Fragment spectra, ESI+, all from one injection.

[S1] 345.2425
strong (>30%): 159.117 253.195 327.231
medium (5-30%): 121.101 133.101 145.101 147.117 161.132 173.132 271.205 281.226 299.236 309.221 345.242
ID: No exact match. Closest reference: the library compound, CC1(C(=O)O)CCCC2(C)C1CCC13CC(CCC21)C1(CO)OC31 ([M+H-H2O]+ 317.2111), shifted by +28.0313 (+C2H4). Ion formula C22H33O3+. The formula is firmer than the structure. Retention time: 4.1 min.
Annotated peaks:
345.242 precursor
327.231 C22H31O2+ (H2O lost)
309.221 C22H29O+ (2 H2O lost)
299.236 C21H31O+ (CH2O2 lost)
281.226 C21H29+ (CH2O2 + H2O lost)
271.205 C19H27O+ (C3H6O2 lost)
253.195 C19H25+ (C3H8O3 lost)
173.132 C13H17+
161.132 C12H17+
159.117 C12H15+
147.117 C11H15+
145.101 C11H13+
133.101 C10H13+
121.101 C9H13+

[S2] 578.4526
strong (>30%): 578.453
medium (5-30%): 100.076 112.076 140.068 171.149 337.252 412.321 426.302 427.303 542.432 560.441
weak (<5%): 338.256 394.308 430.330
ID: Ion C33H60N3O5+, likely [M+H]+ of C33H59N3O5; structure open. Estimated probability 0.94. Retention time: 4.1 min.
Annotated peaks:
578.453 precursor
560.441 C33H58N3O4+ (H2O lost)
542.432 C33H56N3O3+ (2 H2O lost)
427.303 C22H41N3O5+•
171.149 C9H19N2O+
112.076 C6H10NO+
100.076 C5H10NO+
Chance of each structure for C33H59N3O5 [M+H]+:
CC(=O)NCCCCNCCCNC(=O)CCC(C)C1CCC2C3C(O)C(O)C4CC(O)CCC4(C)C3CCC12C (12%)
N-acetyl-spermidine-CA, CC(=O)NCCCCNCCCNC(=O)CCC(C)C1CCC2C3C(O)CC4CC(O)CCC4(C)C3CC(O)C12C (9%)
CC(=O)NCCCNCCCCNC(=O)CCC(C)C1CCC2C3C(O)CC4CC(O)CCC4(C)C3CC(O)C12C (in silico) (3%)
not listed (76%)

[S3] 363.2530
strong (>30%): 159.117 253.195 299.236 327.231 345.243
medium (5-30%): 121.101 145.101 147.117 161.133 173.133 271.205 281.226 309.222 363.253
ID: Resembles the [M+H-H2O]+ spectrum of aphidicolin (CC1(CO)C(O)CCC2(C)C1CCC1CC3CC12CCC3(O)CO, m/z 321.2424); the precursor differs by +C2H2O. Ion formula C22H35O4+. The formula is firmer than the structure. Retention time: 4.1 min.
Annotated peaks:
363.253 precursor
345.243 C22H33O3+ (H2O lost)
327.231 C22H31O2+ (2 H2O lost)
309.222 C22H29O+ (3 H2O lost)
299.236 C21H31O+ (CH2O2 + H2O lost)
173.133 C13H17+
161.133 C12H17+
159.117 C12H15+
147.117 C11H15+
145.101 C11H13+
121.101 C9H13+

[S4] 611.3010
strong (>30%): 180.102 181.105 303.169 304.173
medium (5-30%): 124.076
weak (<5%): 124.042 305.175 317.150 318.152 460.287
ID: Not annotated. Retention time: 4.1 min.

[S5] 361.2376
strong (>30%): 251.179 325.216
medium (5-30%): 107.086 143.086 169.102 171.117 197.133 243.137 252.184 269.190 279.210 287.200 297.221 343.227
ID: The ion is C22H33O4+. Estimated probability 1.00. Retention time: 4.2 min.
Annotated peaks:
343.227 C22H31O3+ (H2O lost)
325.216 C22H29O2+ (2 H2O lost)
297.221 C21H29O+ (CH2O2 + H2O lost)
287.200 C19H27O2+ (C3H6O2 lost)
279.210 C21H27+ (CH6O4 lost)
269.190 C19H25O+ (C3H8O3 lost)
251.179 C19H23+
243.137 C16H19O2+
171.117 C13H15+
169.102 C13H13+
143.086 C11H11+
107.086 C8H11+

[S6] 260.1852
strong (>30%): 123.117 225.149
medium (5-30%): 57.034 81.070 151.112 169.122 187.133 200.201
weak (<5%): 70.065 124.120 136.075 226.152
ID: The ion is C13H26NO4+. Estimated probability 1.00. Retention time: 4.2 min.
Annotated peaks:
225.149 C13H21O3+ (H2O + NH3 lost)
187.133 C10H19O3+ (C3H7NO lost)
169.122 C10H17O2+ (C3H9NO2 lost)
151.112 C10H15O+
123.117 C9H15+
81.070 C6H9+
57.034 C3H5O+

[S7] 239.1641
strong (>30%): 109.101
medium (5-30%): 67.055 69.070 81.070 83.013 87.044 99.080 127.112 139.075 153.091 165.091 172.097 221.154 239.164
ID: The ion is C14H23O3+. Estimated probability 1.00. Retention time: 4.3 min.
Annotated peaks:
239.164 precursor
221.154 C14H21O2+ (H2O lost)
165.091 C10H13O2+ (C4H10O lost)
153.091 C9H13O2+ (C5H10O lost)
139.075 C8H11O2+
127.112 C8H15O+
109.101 C8H13+
99.080 C6H11O+
87.044 C4H7O2+
83.013 C4H3O2+
81.070 C6H9+
69.070 C5H9+
67.055 C5H7+

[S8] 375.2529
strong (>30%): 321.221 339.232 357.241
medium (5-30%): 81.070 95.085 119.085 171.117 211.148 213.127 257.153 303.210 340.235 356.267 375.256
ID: The ion is C23H35O4+. Class: Steroids and steroid derivatives. Estimated probability 1.00. Retention time: 4.3 min.
Annotated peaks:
375.256 precursor
339.232 C23H31O2+ (2 H2O lost)
321.221 C23H29O+ (3 H2O lost)
303.210 C23H27+ (H8O4 lost)
257.153 C17H21O2+
213.127 C15H17O+
211.148 C16H19+
171.117 C13H15+
119.085 C9H11+
95.085 C7H11+
81.070 C6H9+
Chance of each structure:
CC(CC(=O)O)C1CCC2C3C(=O)CC4CC(O)CCC4(C)C3CC(O)C12C as [M+H-H2O]+ (40%)
CC12CCC(O)CC1CCC1C2CC(O)C2(C)C(C3=CC(=O)OC3)CCC12 as [M+H]+ (7%)
Digitoxigenin, CC12CCC(O)CC1CCC1C2CCC2(C)C(C3=CC(=O)OC3)CCC12O as [M+H]+ (4%)
CC12CCC(O)CC1CC(=O)C1C2CC(O)C2(C)C(CCCC(=O)O)CCC12 as [M+H-H2O]+ (3%)
not listed (46%)

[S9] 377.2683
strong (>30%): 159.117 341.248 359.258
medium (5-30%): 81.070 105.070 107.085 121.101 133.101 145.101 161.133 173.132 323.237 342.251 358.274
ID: The ion is C23H37O4+. Class: Steroids and steroid derivatives. Estimated probability 1.00. Retention time: 4.3 min.
Annotated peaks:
359.258 C23H35O3+ (H2O lost)
341.248 C23H33O2+ (2 H2O lost)
323.237 C23H31O+ (3 H2O lost)
173.132 C13H17+
161.133 C12H17+
159.117 C12H15+
145.101 C11H13+
133.101 C10H13+
121.101 C9H13+
107.085 C8H11+
105.070 C8H9+
81.070 C6H9+

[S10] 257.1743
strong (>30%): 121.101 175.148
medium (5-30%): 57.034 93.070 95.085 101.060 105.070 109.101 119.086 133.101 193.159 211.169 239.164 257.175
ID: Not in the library, but it fragments like Dodecanedioic acid (O=C(O)CCCCCCCCCCC(=O)O) offset by +26.0157 = +C2H2. Formula C14H24O4, [M+H]+. The formula is firmer than the structure. Retention time: 4.3 min.
Annotated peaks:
257.175 precursor
239.164 C14H23O3+ (H2O lost)
211.169 C13H23O2+ (CH2O2 lost)
193.159 C13H21O+ (CH2O2 + H2O lost)
175.148 C13H19+ (CH6O4 lost)
133.101 C10H13+
121.101 C9H13+
119.086 C9H11+
109.101 C8H13+
105.070 C8H9+
101.060 C5H9O2+
95.085 C7H11+
93.070 C7H9+
57.034 C3H5O+

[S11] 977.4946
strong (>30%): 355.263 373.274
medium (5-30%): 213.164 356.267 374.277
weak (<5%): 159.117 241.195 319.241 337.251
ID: The ion is C48H81O16S2+. Class: Steroids and steroid derivatives. Estimated probability 1.00. Retention time: 4.3 min.
Annotated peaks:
373.274 C24H37O3+
355.263 C24H35O2+
337.251 C24H33O+
213.164 C16H21+
Chance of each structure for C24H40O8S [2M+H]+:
Cholic acid 3-sulfate, CC(CCC(=O)O)C1CCC2C3C(O)CC4CC(OS(=O)(=O)O)CCC4(C)C3CC(O)C12C (13%)
not listed (87%)

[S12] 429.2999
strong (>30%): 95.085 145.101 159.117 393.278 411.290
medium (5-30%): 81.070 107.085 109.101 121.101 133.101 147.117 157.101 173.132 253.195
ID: Level 3: related to the [M+H-H2O]+ ion of Gitoxigenin, CC12CCC(O)CC1CCC1C2CCC2(C)C(C3=CC(=O)OC3)C(O)CC12O, with +C4H8 (+56.0626 Da). Ion formula C27H41O4+. Treat the relationship as a lead only. Retention time: 4.4 min.
Annotated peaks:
411.290 C27H39O3+ (H2O lost)
393.278 C27H37O2+ (2 H2O lost)
253.195 C19H25+
173.132 C13H17+
159.117 C12H15+
157.101 C12H13+
147.117 C11H15+
145.101 C11H13+
133.101 C10H13+
121.101 C9H13+
109.101 C8H13+
107.085 C8H11+
95.085 C7H11+
81.070 C6H9+

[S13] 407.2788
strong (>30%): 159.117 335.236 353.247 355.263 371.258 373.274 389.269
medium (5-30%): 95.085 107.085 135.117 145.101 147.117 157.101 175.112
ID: C24H38O5, [M+H]+: CC(CCC(=O)O)C1CCC2C3C(=O)C(O)C4CC(O)CCC4(C)C3CCC12C or an isomer (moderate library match). Retention time: 4.4 min.
Annotated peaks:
389.269 C24H37O4+ (H2O lost)
371.258 C24H35O3+ (2 H2O lost)
353.247 C24H33O2+ (3 H2O lost)
335.236 C24H31O+ (H8O4 lost)
175.112 C12H15O+
159.117 C12H15+
157.101 C12H13+
147.117 C11H15+
145.101 C11H13+
135.117 C10H15+
107.085 C8H11+
95.085 C7H11+

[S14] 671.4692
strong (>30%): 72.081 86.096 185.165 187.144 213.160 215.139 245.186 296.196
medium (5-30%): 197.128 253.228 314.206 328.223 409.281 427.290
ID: Ion C33H63N6O8+, likely [M+H]+ of C33H62N6O8; structure open. Class: Carboxylic acids and derivatives. Estimated probability 0.99. Retention time: 4.4 min.
Annotated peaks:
427.290 C21H39N4O5+
409.281 C21H37N4O4+
328.223 C16H30N3O4+
314.206 C15H28N3O4+
296.196 C15H26N3O3+
253.228 C15H29N2O+
245.186 C12H25N2O3+
215.139 C10H19N2O3+
213.160 C11H21N2O2+
197.128 C10H17N2O2+
187.144 C9H19N2O2+
185.165 C10H21N2O+
86.096 C5H12N+
72.081 C4H10N+

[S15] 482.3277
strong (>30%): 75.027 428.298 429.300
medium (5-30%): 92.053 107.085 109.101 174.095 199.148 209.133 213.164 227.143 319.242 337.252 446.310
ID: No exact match. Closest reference: Met-CA, CSCCC(NC(=O)CCC(C)C1CCC2C3C(O)CC4CC(O)CCC4(C)C3CC(O)C12C)C(=O)O ([M+H]+ 540.3353), shifted by -58.0055 (-C2H2O2). That gives C27H47NO4S ([M+H]+). The link is tentative. Retention time: 4.5 min.
Annotated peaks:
446.310 C27H44NO2S+ (2 H2O lost)
428.298 C27H42NOS+ (3 H2O lost)
337.252 C24H33O+
319.242 C24H31+
227.143 C16H19O+
213.164 C16H21+
209.133 C16H17+
199.148 C15H19+
174.095 C8H16NOS+
107.085 C8H11+
92.053 C3H10NS+
75.027 C3H7S+

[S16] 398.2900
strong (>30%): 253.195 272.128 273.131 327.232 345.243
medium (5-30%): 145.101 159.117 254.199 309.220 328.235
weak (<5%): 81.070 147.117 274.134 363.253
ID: Ion C22H40NO5+, likely [M+NH4]+ of C22H36O5; structure open. Estimated probability 0.93. Retention time: 4.5 min.
Annotated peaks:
363.253 C22H35O4+ (H2O + NH3 lost)
345.243 C22H33O3+ (2 H2O + NH3 lost)
327.232 C22H31O2+ (H9NO3 lost)
253.195 C19H25+
159.117 C12H15+
147.117 C11H15+
145.101 C11H13+
81.070 C6H9+
Chance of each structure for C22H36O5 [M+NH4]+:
Bisnorcholic acid, CC(C(=O)O)C1CCC2C3C(O)CC4CC(O)CCC4(C)C3CC(O)C12C (40%)
Dinoravicholic acid, CC(C(=O)O)C1C(O)CC2C3C(O)CC4CC(O)CCC4(C)C3CCC21C (8%)
Dinorhyocholic acid, CC(C(=O)O)C1CCC2C3C(O)C(O)C4CC(O)CCC4(C)C3CCC12C (5%)
not listed (47%)

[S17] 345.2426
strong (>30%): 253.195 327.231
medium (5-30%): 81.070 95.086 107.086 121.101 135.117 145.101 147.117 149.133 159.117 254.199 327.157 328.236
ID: The ion is C22H33O3+. Estimated probability 1.00. Retention time: 4.5 min.
Annotated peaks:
327.231 C22H31O2+ (H2O lost)
253.195 C19H25+ (C3H8O3 lost)
159.117 C12H15+
149.133 C11H17+
147.117 C11H15+
145.101 C11H13+
135.117 C10H15+
121.101 C9H13+
107.086 C8H11+
95.086 C7H11+
81.070 C6H9+

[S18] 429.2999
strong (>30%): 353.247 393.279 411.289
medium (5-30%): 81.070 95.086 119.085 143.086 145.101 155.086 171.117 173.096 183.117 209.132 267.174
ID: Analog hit: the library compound | CC(CCCC(C)C1CCC2C3C(O)CC4CC(O)C(O)CC4(C)C3CC(O)C12C)C(=O)O | [M+H-2H2O]+ | delta -2.0157 | -H2. That gives C27H41O4+. The formula is firmer than the structure. Retention time: 4.8 min.
Annotated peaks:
411.289 C27H39O3+ (H2O lost)
393.279 C27H37O2+ (2 H2O lost)
353.247 C24H33O2+ (C3H8O2 lost)
267.174 C19H23O+
209.132 C16H17+
183.117 C14H15+
171.117 C13H15+
155.086 C12H11+
145.101 C11H13+
143.086 C11H11+
119.085 C9H11+
95.086 C7H11+

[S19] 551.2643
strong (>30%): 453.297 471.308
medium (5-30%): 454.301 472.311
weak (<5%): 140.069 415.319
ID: Ion C27H44NaO8S+, likely [M+Na]+ of C27H44O8S; structure open. Class: Steroids and steroid derivatives. Estimated probability 0.92. Retention time: 5.0 min.
Annotated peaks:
471.308 C27H44NaO5+ (SO3 lost)
453.297 C27H42NaO4+ (H2O4S lost)

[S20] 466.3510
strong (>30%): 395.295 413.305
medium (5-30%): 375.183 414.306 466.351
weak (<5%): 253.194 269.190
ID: Ion C27H48NO5+, likely [M+NH4]+ of C27H44O5; structure open. Class: Steroids and steroid derivatives. Estimated probability 0.92. Retention time: 5.0 min.
Annotated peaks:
466.351 precursor
413.305 C27H41O3+ (2 H2O + NH3 lost)
395.295 C27H39O2+ (H9NO3 lost)
Chance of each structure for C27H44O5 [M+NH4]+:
7beta,12alpha-Dihydroxy-3-oxo-5beta-cholestan-26-oic acid, CC(CCCC(C)C1CCC2C3C(O)CC4CC(=O)CCC4(C)C3CC(O)C12C)C(=O)O (14%)
not listed (86%)

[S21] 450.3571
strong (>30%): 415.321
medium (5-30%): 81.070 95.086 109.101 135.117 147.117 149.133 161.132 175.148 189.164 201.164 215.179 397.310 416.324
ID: The ion is C27H48NO4+. Estimated probability 0.99. Retention time: 5.0 min.
Annotated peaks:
415.321 C27H43O3+ (H2O + NH3 lost)
397.310 C27H41O2+ (2 H2O + NH3 lost)
215.179 C16H23+
201.164 C15H21+
189.164 C14H21+
175.148 C13H19+
161.132 C12H17+
149.133 C11H17+
147.117 C11H15+
135.117 C10H15+
109.101 C8H13+
95.086 C7H11+
81.070 C6H9+

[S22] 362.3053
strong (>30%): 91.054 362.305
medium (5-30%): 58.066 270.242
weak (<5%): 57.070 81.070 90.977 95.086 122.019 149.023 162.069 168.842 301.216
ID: The ion is C23H40NO2+. Estimated probability 1.00. Retention time: 5.0 min.
Annotated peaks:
362.305 precursor
270.242 C16H32NO2+ (C7H8 lost)
95.086 C7H11+
91.054 C7H7+
81.070 C6H9+
58.066 C3H8N+
57.070 C4H9+

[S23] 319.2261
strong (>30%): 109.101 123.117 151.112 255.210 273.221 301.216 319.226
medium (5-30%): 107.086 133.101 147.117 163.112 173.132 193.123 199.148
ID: The ion is C20H31O3+. Estimated probability 1.00. Retention time: 5.1 min.
Annotated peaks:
319.226 precursor
301.216 C20H29O2+ (H2O lost)
273.221 C19H29O+ (CH2O2 lost)
255.210 C19H27+ (CH2O2 + H2O lost)
199.148 C15H19+
193.123 C12H17O2+
173.132 C13H17+
163.112 C11H15O+
151.112 C10H15O+
147.117 C11H15+
133.101 C10H13+
123.117 C9H15+
109.101 C8H13+
107.086 C8H11+

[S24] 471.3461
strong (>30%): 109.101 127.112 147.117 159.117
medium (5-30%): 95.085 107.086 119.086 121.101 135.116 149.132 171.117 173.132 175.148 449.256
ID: Ion C30H47O4+, likely [M+H]+ of C30H46O4; structure open. Estimated probability 0.82. Retention time: 5.2 min.
Annotated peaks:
175.148 C13H19+
173.132 C13H17+
171.117 C13H15+
159.117 C12H15+
149.132 C11H17+
147.117 C11H15+
135.116 C10H15+
127.112 C8H15O+
121.101 C9H13+
119.086 C9H11+
109.101 C8H13+
107.086 C8H11+
95.085 C7H11+
Chance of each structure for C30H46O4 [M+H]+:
CC(C)C(=O)CCC(C)C1CCC2(C)C3CCC4C(C)(C(=O)O)C(=O)CCC45CC35CCC12C (in silico) (7%)
C=C(C)C1CCC2(C(=O)O)CCC3(C)C(CCC4C5(C)CCC(=O)C(C)(C)C5C(O)CC43C)C12 (6%)
not listed (87%)

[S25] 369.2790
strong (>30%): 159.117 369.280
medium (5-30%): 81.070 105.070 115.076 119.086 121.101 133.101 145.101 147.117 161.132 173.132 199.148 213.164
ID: The ion is C25H37O2+. Class: Steroids and steroid derivatives. Estimated probability 1.00. Retention time: 5.3 min.
Annotated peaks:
369.280 precursor
213.164 C16H21+
199.148 C15H19+
173.132 C13H17+
161.132 C12H17+
159.117 C12H15+
147.117 C11H15+
145.101 C11H13+
133.101 C10H13+
121.101 C9H13+
119.086 C9H11+
115.076 C6H11O2+
105.070 C8H9+
81.070 C6H9+

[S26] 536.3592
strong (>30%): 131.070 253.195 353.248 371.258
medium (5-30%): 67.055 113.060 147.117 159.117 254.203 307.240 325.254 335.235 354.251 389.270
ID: Ion C30H50NO7+, likely [M+NH4]+ of C30H46O7; structure open. Class: Steroids and steroid derivatives. Estimated probability 0.93. Retention time: 5.3 min.
Annotated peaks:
389.270 C24H37O4+
371.258 C24H35O3+
325.254 C23H33O+
254.203 C19H26+•
253.195 C19H25+
159.117 C12H15+
147.117 C11H15+
131.070 C6H11O3+
113.060 C6H9O2+
67.055 C5H7+

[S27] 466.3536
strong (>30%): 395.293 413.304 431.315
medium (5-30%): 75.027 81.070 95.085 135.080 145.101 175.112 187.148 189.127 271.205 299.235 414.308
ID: Ion C27H48NO5+, likely [M+NH4]+ of C27H44O5; structure open. Class: Steroids and steroid derivatives. Estimated probability 0.95. Retention time: 5.4 min.
Annotated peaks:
431.315 C27H43O4+ (H2O + NH3 lost)
413.304 C27H41O3+ (2 H2O + NH3 lost)
189.127 C13H17O+
187.148 C14H19+
175.112 C12H15O+
145.101 C11H13+
135.080 C9H11O+
95.085 C7H11+
81.070 C6H9+

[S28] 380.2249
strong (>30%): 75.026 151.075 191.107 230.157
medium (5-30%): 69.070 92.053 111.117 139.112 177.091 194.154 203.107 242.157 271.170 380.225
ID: Ion C21H34NO3S+, likely [M+H]+ of C21H33NO3S; structure open. Class: Benzopyrans. Estimated probability 0.99. Retention time: 5.4 min.
Annotated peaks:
380.225 precursor
271.170 C18H23O2+
242.157 C13H24NOS+
230.157 C12H24NOS+
203.107 C13H15O2+
194.154 C12H20NO+
191.107 C12H15O2+
177.091 C11H13O2+
151.075 C9H11O2+
139.112 C9H15O+
111.117 C8H15+
92.053 C3H10NS+
75.026 C3H7S+
69.070 C5H9+
Chance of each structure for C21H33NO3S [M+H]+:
CSCCNC(=O)C(C)CCCC1(C)CCc2cc(O)c(C)c(C)c2O1 (in silico) (21%)
not listed (79%)

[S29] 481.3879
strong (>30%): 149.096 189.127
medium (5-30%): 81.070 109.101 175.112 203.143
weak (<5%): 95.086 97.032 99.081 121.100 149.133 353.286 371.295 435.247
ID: Tentative composition C29H53O5+. Estimated probability 0.71. Retention time: 5.6 min.
Annotated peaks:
203.143 C14H19O+
189.127 C13H17O+
175.112 C12H15O+
149.133 C11H17+
149.096 C10H13O+
121.100 C9H13+
109.101 C8H13+
95.086 C7H11+
81.070 C6H9+

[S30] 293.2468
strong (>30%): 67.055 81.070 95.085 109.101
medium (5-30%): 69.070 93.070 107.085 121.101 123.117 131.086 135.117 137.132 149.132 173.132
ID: The ion is C19H33O2+. Estimated probability 1.00. Retention time: 5.6 min.
Annotated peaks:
149.132 C11H17+
137.132 C10H17+
135.117 C10H15+
131.086 C10H11+
123.117 C9H15+
121.101 C9H13+
109.101 C8H13+
107.085 C8H11+
95.085 C7H11+
93.070 C7H9+
81.070 C6H9+
69.070 C5H9+
67.055 C5H7+

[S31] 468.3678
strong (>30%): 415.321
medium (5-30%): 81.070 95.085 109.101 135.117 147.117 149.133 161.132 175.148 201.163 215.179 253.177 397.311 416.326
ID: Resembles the [M+NH4]+ spectrum of ChenoDeoxyCholic acid (CC(CCC(=O)O)C1CCC2C3C(O)CC4CC(O)CCC4(C)C3CCC12C, m/z 410.3265); the precursor differs by +C3H6O. Likely C27H46O5, observed as [M+NH4]+. The scaffold is a hypothesis. Retention time: 5.7 min.
Annotated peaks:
415.321 C27H43O3+ (2 H2O + NH3 lost)
397.311 C27H41O2+ (H9NO3 lost)
215.179 C16H23+
201.163 C15H21+
175.148 C13H19+
161.132 C12H17+
149.133 C11H17+
147.117 C11H15+
135.117 C10H15+
109.101 C8H13+
95.085 C7H11+
81.070 C6H9+

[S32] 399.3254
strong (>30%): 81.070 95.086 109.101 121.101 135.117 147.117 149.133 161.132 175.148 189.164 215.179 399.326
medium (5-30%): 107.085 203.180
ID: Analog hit: ChenoDeoxyCholic acid | CC(CCC(=O)O)C1CCC2C3C(O)CC4CC(O)CCC4(C)C3CCC12C | [M+H-2H2O]+ | delta +42.0470 | +C3H6. That gives C27H43O2+. The scaffold is a hypothesis. Retention time: 5.7 min.
Annotated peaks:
399.326 precursor
215.179 C16H23+
203.180 C15H23+
189.164 C14H21+
175.148 C13H19+
161.132 C12H17+
149.133 C11H17+
147.117 C11H15+
135.117 C10H15+
121.101 C9H13+
109.101 C8H13+
107.085 C8H11+
95.086 C7H11+
81.070 C6H9+

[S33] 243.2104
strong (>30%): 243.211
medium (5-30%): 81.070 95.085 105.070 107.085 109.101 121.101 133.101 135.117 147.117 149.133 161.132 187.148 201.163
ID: The ion is C18H27+. Estimated probability 1.00. Retention time: 5.7 min.
Annotated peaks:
243.211 precursor
201.163 C15H21+ (C3H6 lost)
187.148 C14H19+ (C4H8 lost)
161.132 C12H17+ (C6H10 lost)
149.133 C11H17+ (C7H10 lost)
147.117 C11H15+ (C7H12 lost)
135.117 C10H15+
133.101 C10H13+
121.101 C9H13+
109.101 C8H13+
107.085 C8H11+
105.070 C8H9+
95.085 C7H11+
81.070 C6H9+

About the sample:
Species: Mus musculus
Instrument: Q Exactive
Preparation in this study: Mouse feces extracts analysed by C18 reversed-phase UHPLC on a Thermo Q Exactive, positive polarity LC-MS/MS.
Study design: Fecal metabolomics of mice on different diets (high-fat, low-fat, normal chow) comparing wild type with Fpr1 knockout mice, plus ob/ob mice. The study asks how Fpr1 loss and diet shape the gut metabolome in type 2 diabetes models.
Sample metadata: medium: low-fat diet; genotype: wild type; material: feces
Study: SEED - Fpr1
